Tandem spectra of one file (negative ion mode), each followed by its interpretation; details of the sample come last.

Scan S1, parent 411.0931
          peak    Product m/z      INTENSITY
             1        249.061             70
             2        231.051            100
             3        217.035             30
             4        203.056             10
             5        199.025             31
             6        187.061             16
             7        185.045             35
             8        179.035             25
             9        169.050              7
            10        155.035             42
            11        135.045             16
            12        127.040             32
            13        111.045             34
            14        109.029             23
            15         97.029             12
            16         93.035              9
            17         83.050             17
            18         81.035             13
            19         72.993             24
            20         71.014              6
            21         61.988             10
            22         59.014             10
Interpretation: C18H19O11-; most likely C18H20O11 as [M-H]-. No structure assigned. CE 27.5.
Assigned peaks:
- 249.061: C9H13O8-
- 231.051: C9H11O7-
- 217.035: C8H9O7-
- 203.056: C8H11O6-
- 199.025: C8H7O6-
- 187.061: C8H11O5-
- 185.045: C8H9O5-
- 179.035: C9H7O4-
- 169.050: C8H9O4-
- 155.035: C7H7O4-
- 135.045: C8H7O2-
- 127.040: C6H7O3-
- 111.045: C6H7O2-
- 109.029: C6H5O2-
- 97.029: C5H5O2-
- 93.035: C6H5O-
- 83.050: C5H7O-
- 81.035: C5H5O-
- 72.993: C2HO3-
- 71.014: C3H3O2-
- 59.014: C2H3O2-

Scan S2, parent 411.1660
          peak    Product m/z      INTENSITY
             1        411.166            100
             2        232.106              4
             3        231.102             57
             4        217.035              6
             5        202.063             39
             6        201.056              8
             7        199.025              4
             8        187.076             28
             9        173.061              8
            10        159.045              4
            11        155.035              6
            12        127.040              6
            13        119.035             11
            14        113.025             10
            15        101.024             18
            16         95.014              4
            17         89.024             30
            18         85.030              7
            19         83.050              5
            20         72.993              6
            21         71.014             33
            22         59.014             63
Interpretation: C20H27O9-; most likely C20H28O9 as [M-H]-. No structure assigned. CE 27.5.
Assigned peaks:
- 411.166: C20H27O9- (precursor)
- 231.102: C14H15O3-
- 217.035: C8H9O7-
- 202.063: C12H10O3-•
- 201.056: C12H9O3-
- 199.025: C8H7O6-
- 187.076: C12H11O2-
- 173.061: C11H9O2-
- 159.045: C10H7O2-
- 155.035: C7H7O4-
- 127.040: C6H7O3-
- 119.035: C4H7O4-
- 113.025: C5H5O3-
- 101.024: C4H5O3-
- 95.014: C5H3O2-
- 89.024: C3H5O3-
- 85.030: C4H5O2-
- 83.050: C5H7O-
- 72.993: C2HO3-
- 71.014: C3H3O2-
- 59.014: C2H3O2-

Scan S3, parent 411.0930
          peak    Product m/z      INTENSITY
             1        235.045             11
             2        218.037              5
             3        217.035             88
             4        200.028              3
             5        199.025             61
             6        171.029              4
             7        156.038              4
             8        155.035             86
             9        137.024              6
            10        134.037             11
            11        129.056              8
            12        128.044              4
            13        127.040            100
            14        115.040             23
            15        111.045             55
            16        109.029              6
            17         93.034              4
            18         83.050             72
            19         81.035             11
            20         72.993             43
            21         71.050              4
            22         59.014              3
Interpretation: C18H19O11-; most likely C18H20O11 as [M-H]-. No structure assigned. CE 27.5.
Assigned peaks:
- 235.045: C8H11O8-
- 217.035: C8H9O7-
- 199.025: C8H7O6-
- 155.035: C7H7O4-
- 137.024: C7H5O3-
- 134.037: C8H6O2-•
- 129.056: C6H9O3-
- 127.040: C6H7O3-
- 115.040: C5H7O3-
- 111.045: C6H7O2-
- 109.029: C6H5O2-
- 83.050: C5H7O-
- 81.035: C5H5O-
- 72.993: C2HO3-
- 71.050: C4H7O-

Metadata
Species named by the depositors: Saraca dives
Mass spectrometer: Q Exactive
Study: Reference metabolome of Saraca dives, several tissues, redundant spectra removed
